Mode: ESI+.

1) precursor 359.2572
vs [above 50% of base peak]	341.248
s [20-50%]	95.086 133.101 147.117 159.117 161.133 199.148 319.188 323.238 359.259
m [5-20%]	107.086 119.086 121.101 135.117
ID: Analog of 9-acetyl-17-hydroxy-10,14-dimethyl-20-oxahexacyclo[11.9.0.0<2,10>.0<4,9>.0<14, 19>.0<19,21>]docosane (CC(=O)C12CCCCC1CC1C3CC4OC45CC(O)CCC5(C)C3CCC12C); mass difference -28.0313, -C2H4. So [M+H]+ of C23H34O3. The scaffold is a hypothesis. RT = 4.1 min.
Peak assignments: m/z 95.086 C7H11+ | m/z 107.086 C8H11+ | m/z 119.086 C9H11+ | m/z 121.101 C9H13+ | m/z 133.101 C10H13+ | m/z 135.117 C10H15+ | m/z 147.117 C11H15+ | m/z 159.117 C12H15+ | m/z 161.133 C12H17+ | m/z 199.148 C15H19+ | m/z 323.238 C23H31O+ loss of 2 H2O | m/z 341.248 C23H33O2+ loss of H2O | m/z 359.259 C23H35O3+ (precursor)

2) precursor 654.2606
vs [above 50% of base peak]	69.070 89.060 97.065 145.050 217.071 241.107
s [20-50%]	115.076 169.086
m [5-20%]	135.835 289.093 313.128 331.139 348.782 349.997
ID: Likely formula C27H40O17 ([M+NH4]+, ion C27H44NO17+). Likely class: Carboxylic acids and derivatives. (p = 0.94). RT = 5.3 min.
Peak assignments: m/z 69.070 C5H9+ | m/z 89.060 C4H9O2+ | m/z 97.065 C6H9O+ | m/z 115.076 C6H11O2+ | m/z 145.050 C6H9O4+ | m/z 169.086 C9H13O3+ | m/z 217.071 C9H13O6+ | m/z 241.107 C12H17O5+ | m/z 289.093 C12H17O8+ | m/z 313.128 C15H21O7+ | m/z 331.139 C15H23O8+

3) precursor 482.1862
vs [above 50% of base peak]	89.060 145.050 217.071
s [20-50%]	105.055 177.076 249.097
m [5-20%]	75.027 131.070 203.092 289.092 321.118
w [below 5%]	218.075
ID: Ion formula C19H32NO13+; adduct and structure open. Likely class: Carboxylic acids and derivatives. (p = 0.91). RT = 4.9 min.
Peak assignments: m/z 89.060 C4H9O2+ | m/z 105.055 C4H9O3+ | m/z 131.070 C6H11O3+ | m/z 145.050 C6H9O4+ | m/z 177.076 C7H13O5+ | m/z 203.092 C9H15O5+ | m/z 217.071 C9H13O6+ | m/z 249.097 C10H17O7+ | m/z 289.092 C12H17O8+ | m/z 321.118 C13H21O9+

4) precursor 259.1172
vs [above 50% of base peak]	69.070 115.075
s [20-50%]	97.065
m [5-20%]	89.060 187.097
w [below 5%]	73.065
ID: Best ion formula, uncertain: C12H19O6+. (p = 0.65). RT = 4.6 min.
Peak assignments: m/z 69.070 C5H9+ | m/z 73.065 C4H9O+ | m/z 89.060 C4H9O2+ | m/z 97.065 C6H9O+ | m/z 115.075 C6H11O2+ | m/z 187.097 C9H15O4+ loss of C3H4O2

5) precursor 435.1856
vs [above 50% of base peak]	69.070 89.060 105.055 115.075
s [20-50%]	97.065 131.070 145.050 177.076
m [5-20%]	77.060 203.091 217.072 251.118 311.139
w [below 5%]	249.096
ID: Ion formula C19H31O11+; adduct and structure open. Another ion of the same compound would help confirm this. (p = 0.92). RT = 4.9 min.
Peak assignments: m/z 69.070 C5H9+ | m/z 77.060 C3H9O2+ | m/z 89.060 C4H9O2+ | m/z 97.065 C6H9O+ | m/z 105.055 C4H9O3+ | m/z 115.075 C6H11O2+ | m/z 131.070 C6H11O3+ | m/z 145.050 C6H9O4+ | m/z 177.076 C7H13O5+ | m/z 203.091 C9H15O5+ | m/z 217.072 C9H13O6+

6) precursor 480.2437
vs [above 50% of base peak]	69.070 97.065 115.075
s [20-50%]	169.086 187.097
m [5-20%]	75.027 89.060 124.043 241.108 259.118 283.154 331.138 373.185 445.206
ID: Likely formula C21H34O11 ([M+NH4]+, ion C21H38NO11+). Likely class: Carboxylic acids and derivatives. (p = 0.99). RT = 4.8 min.
Peak assignments: m/z 69.070 C5H9+ | m/z 89.060 C4H9O2+ | m/z 97.065 C6H9O+ | m/z 115.075 C6H11O2+ | m/z 169.086 C9H13O3+ | m/z 187.097 C9H15O4+ | m/z 241.108 C12H17O5+ | m/z 259.118 C12H19O6+ | m/z 283.154 C15H23O5+ | m/z 331.138 C15H23O8+ | m/z 373.185 C18H29O8+ | m/z 445.206 C21H33O10+ loss of H2O + NH3

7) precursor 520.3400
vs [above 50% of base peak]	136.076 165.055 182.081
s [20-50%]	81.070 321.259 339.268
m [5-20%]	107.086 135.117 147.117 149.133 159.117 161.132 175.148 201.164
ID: Likely formula C33H49NO6 ([M+H-2H2O]+, ion C33H46NO4+). Likely class: Steroids and steroid derivatives. (p = 0.93). RT = 4.8 min.
Structure candidates for C33H49NO6 [M+H-2H2O]+, most likely first: Tyr-HDCA, CC(CCC(=O)NC(Cc1ccc(O)cc1)C(=O)O)C1CCC2C3CC(O)C4CC(O)CCC4(C)C3CCC12C (in silico) 21% | Tyr-CDCA, CC(CCC(=O)NC(Cc1ccc(O)cc1)C(=O)O)C1CCC2C3C(O)CC4CC(O)CCC4(C)C3CCC12C 6% | other 73%
Peak assignments: m/z 81.070 C6H9+ | m/z 107.086 C8H11+ | m/z 135.117 C10H15+ | m/z 136.076 C8H10NO+ | m/z 147.117 C11H15+ | m/z 149.133 C11H17+ | m/z 159.117 C12H15+ | m/z 161.132 C12H17+ | m/z 165.055 C9H9O3+ | m/z 175.148 C13H19+ | m/z 182.081 C9H12NO3+ | m/z 201.164 C15H21+ | m/z 321.259 C24H33+ | m/z 339.268 C24H35O+

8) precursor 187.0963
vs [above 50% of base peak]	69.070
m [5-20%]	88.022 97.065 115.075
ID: Ion formula C9H15O4+; adduct and structure open. (p = 0.99). RT = 4.0 min.
Peak assignments: m/z 69.070 C5H9+ | m/z 97.065 C6H9O+ loss of C3H6O3 | m/z 115.075 C6H11O2+ loss of C3H4O2

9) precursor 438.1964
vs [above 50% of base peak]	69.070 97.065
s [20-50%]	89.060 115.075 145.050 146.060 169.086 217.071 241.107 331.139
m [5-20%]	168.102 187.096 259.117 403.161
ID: Ion formula C18H32NO11+; adduct and structure open. Likely class: Carboxylic acids and derivatives. (p = 0.96). RT = 4.3 min.
Peak assignments: m/z 69.070 C5H9+ | m/z 89.060 C4H9O2+ | m/z 97.065 C6H9O+ | m/z 115.075 C6H11O2+ | m/z 145.050 C6H9O4+ | m/z 168.102 C9H14NO2+ | m/z 169.086 C9H13O3+ | m/z 187.096 C9H15O4+ | m/z 217.071 C9H13O6+ | m/z 241.107 C12H17O5+ | m/z 259.117 C12H19O6+ | m/z 331.139 C15H23O8+ | m/z 403.161 C18H27O10+ loss of H2O + NH3

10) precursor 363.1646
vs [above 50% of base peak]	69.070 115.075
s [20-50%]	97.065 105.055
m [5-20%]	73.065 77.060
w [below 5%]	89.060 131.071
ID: Likely formula C16H26O9 ([M+H]+, ion C16H27O9+). (p = 0.86). RT = 4.5 min.
Peak assignments: m/z 69.070 C5H9+ | m/z 73.065 C4H9O+ | m/z 77.060 C3H9O2+ | m/z 89.060 C4H9O2+ | m/z 97.065 C6H9O+ | m/z 105.055 C4H9O3+ | m/z 115.075 C6H11O2+ | m/z 131.071 C6H11O3+

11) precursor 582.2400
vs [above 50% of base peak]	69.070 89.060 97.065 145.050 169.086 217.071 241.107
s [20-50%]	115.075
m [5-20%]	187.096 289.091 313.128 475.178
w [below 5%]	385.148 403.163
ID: Likely formula C24H36O15 ([M+NH4]+, ion C24H40NO15+). Likely class: Carboxylic acids and derivatives. (p = 0.98). RT = 5.0 min.
Peak assignments: m/z 69.070 C5H9+ | m/z 89.060 C4H9O2+ | m/z 97.065 C6H9O+ | m/z 115.075 C6H11O2+ | m/z 145.050 C6H9O4+ | m/z 169.086 C9H13O3+ | m/z 187.096 C9H15O4+ | m/z 217.071 C9H13O6+ | m/z 241.107 C12H17O5+ | m/z 289.091 C12H17O8+ | m/z 313.128 C15H21O7+ | m/z 385.148 C18H25O9+

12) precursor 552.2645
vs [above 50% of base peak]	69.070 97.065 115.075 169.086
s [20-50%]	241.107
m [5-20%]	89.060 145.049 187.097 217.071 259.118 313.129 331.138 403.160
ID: Likely formula C24H38O13 ([M+NH4]+, ion C24H42NO13+). Likely class: Carboxylic acids and derivatives. (p = 0.99). RT = 5.0 min.
Peak assignments: m/z 69.070 C5H9+ | m/z 89.060 C4H9O2+ | m/z 97.065 C6H9O+ | m/z 115.075 C6H11O2+ | m/z 145.049 C6H9O4+ | m/z 169.086 C9H13O3+ | m/z 187.097 C9H15O4+ | m/z 217.071 C9H13O6+ | m/z 241.107 C12H17O5+ | m/z 259.118 C12H19O6+ | m/z 313.129 C15H21O7+ | m/z 331.138 C15H23O8+ | m/z 403.160 C18H27O10+

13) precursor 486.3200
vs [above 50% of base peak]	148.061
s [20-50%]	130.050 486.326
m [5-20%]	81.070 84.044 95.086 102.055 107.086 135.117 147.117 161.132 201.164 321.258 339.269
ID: Ion formula C29H44NO5+; adduct and structure open. Likely class: Steroids and steroid derivatives. (p = 1.00). RT = 4.5 min.
Peak assignments: m/z 81.070 C6H9+ | m/z 84.044 C4H6NO+ | m/z 95.086 C7H11+ | m/z 102.055 C4H8NO2+ | m/z 107.086 C8H11+ | m/z 130.050 C5H8NO3+ | m/z 135.117 C10H15+ | m/z 147.117 C11H15+ | m/z 148.061 C5H10NO4+ | m/z 161.132 C12H17+ | m/z 201.164 C15H21+ | m/z 321.258 C24H33+ | m/z 339.269 C24H35O+ | m/z 486.326 C29H44NO5+ (precursor)

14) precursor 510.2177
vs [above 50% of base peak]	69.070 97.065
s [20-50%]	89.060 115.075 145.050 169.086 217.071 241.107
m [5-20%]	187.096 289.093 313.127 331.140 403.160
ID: Likely formula C21H32O13 ([M+NH4]+, ion C21H36NO13+). Likely class: Carboxylic acids and derivatives. (p = 0.97). RT = 4.7 min.
Peak assignments: m/z 69.070 C5H9+ | m/z 89.060 C4H9O2+ | m/z 97.065 C6H9O+ | m/z 115.075 C6H11O2+ | m/z 145.050 C6H9O4+ | m/z 169.086 C9H13O3+ | m/z 187.096 C9H15O4+ | m/z 217.071 C9H13O6+ | m/z 241.107 C12H17O5+ | m/z 289.093 C12H17O8+ | m/z 313.127 C15H21O7+ | m/z 331.140 C15H23O8+ | m/z 403.160 C18H27O10+

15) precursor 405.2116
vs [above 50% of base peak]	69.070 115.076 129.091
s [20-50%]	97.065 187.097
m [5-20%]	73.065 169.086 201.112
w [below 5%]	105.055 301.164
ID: Likely formula C19H32O9 ([M+H]+, ion C19H33O9+). (p = 0.95). RT = 5.0 min.
Peak assignments: m/z 69.070 C5H9+ | m/z 73.065 C4H9O+ | m/z 97.065 C6H9O+ | m/z 105.055 C4H9O3+ | m/z 115.076 C6H11O2+ | m/z 129.091 C7H13O2+ | m/z 169.086 C9H13O3+ | m/z 187.097 C9H15O4+ | m/z 201.112 C10H17O4+ | m/z 301.164 C15H25O6+

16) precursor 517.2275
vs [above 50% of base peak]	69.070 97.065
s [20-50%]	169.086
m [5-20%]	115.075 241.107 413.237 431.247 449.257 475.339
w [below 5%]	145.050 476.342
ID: Ion formula C24H37O12+; adduct and structure open. (p = 0.96). RT = 5.1 min.
Peak assignments: m/z 69.070 C5H9+ | m/z 97.065 C6H9O+ | m/z 115.075 C6H11O2+ | m/z 145.050 C6H9O4+ | m/z 169.086 C9H13O3+ | m/z 241.107 C12H17O5+

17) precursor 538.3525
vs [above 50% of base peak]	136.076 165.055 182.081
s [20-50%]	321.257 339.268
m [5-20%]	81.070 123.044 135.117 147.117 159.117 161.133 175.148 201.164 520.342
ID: Ion formula C33H48NO5+; adduct and structure open. Likely class: Steroids and steroid derivatives. (p = 1.00). RT = 4.8 min.
Peak assignments: m/z 81.070 C6H9+ | m/z 123.044 C7H7O2+ | m/z 135.117 C10H15+ | m/z 136.076 C8H10NO+ | m/z 147.117 C11H15+ | m/z 159.117 C12H15+ | m/z 161.133 C12H17+ | m/z 165.055 C9H9O3+ | m/z 175.148 C13H19+ | m/z 182.081 C9H12NO3+ | m/z 201.164 C15H21+ | m/z 321.257 C24H33+ | m/z 339.268 C24H35O+ | m/z 520.342 C33H46NO4+ loss of H2O

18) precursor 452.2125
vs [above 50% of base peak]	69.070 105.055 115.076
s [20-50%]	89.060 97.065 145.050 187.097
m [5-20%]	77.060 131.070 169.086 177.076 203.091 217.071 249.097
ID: Likely formula C19H30O11 ([M+NH4]+, ion C19H34NO11+). Likely class: Carboxylic acids and derivatives. (p = 0.94). RT = 4.9 min.
Peak assignments: m/z 69.070 C5H9+ | m/z 77.060 C3H9O2+ | m/z 89.060 C4H9O2+ | m/z 97.065 C6H9O+ | m/z 105.055 C4H9O3+ | m/z 115.076 C6H11O2+ | m/z 131.070 C6H11O3+ | m/z 145.050 C6H9O4+ | m/z 169.086 C9H13O3+ | m/z 177.076 C7H13O5+ | m/z 187.097 C9H15O4+ | m/z 203.091 C9H15O5+ | m/z 217.071 C9H13O6+ | m/z 249.097 C10H17O7+

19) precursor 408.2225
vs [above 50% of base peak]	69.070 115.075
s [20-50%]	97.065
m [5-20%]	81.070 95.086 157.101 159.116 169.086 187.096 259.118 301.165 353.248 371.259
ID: Likely formula C18H30O9 ([M+NH4]+, ion C18H34NO9+). (p = 0.98). RT = 4.4 min.
Peak assignments: m/z 69.070 C5H9+ | m/z 81.070 C6H9+ | m/z 95.086 C7H11+ | m/z 97.065 C6H9O+ | m/z 115.075 C6H11O2+ | m/z 157.101 C12H13+ | m/z 159.116 C12H15+ | m/z 169.086 C9H13O3+ | m/z 187.096 C9H15O4+ | m/z 259.118 C12H19O6+ | m/z 301.165 C15H25O6+

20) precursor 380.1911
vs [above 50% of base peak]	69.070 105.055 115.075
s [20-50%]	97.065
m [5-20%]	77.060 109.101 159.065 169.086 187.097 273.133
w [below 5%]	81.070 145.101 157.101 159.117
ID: Likely formula C16H26O9 ([M+NH4]+, ion C16H30NO9+). Likely class: Carboxylic acids and derivatives. (p = 0.93). RT = 4.5 min.
Peak assignments: m/z 69.070 C5H9+ | m/z 77.060 C3H9O2+ | m/z 81.070 C6H9+ | m/z 97.065 C6H9O+ | m/z 105.055 C4H9O3+ | m/z 109.101 C8H13+ | m/z 115.075 C6H11O2+ | m/z 145.101 C11H13+ | m/z 157.101 C12H13+ | m/z 159.065 C7H11O4+ | m/z 159.117 C12H15+ | m/z 169.086 C9H13O3+ | m/z 187.097 C9H15O4+ | m/z 273.133 C13H21O6+

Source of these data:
Organism or sample type: Rattus norvegicus
Instrument: Q Exactive
Study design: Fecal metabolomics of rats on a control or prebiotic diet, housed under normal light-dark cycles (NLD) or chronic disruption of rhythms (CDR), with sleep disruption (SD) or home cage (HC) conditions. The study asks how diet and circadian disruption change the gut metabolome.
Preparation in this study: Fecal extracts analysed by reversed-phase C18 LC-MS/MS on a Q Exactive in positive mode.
Material: feces
Treatment: control diet
Setting: chronic disruption of rhythms
Study: ONR Primary - Rat - fecal
MassIVE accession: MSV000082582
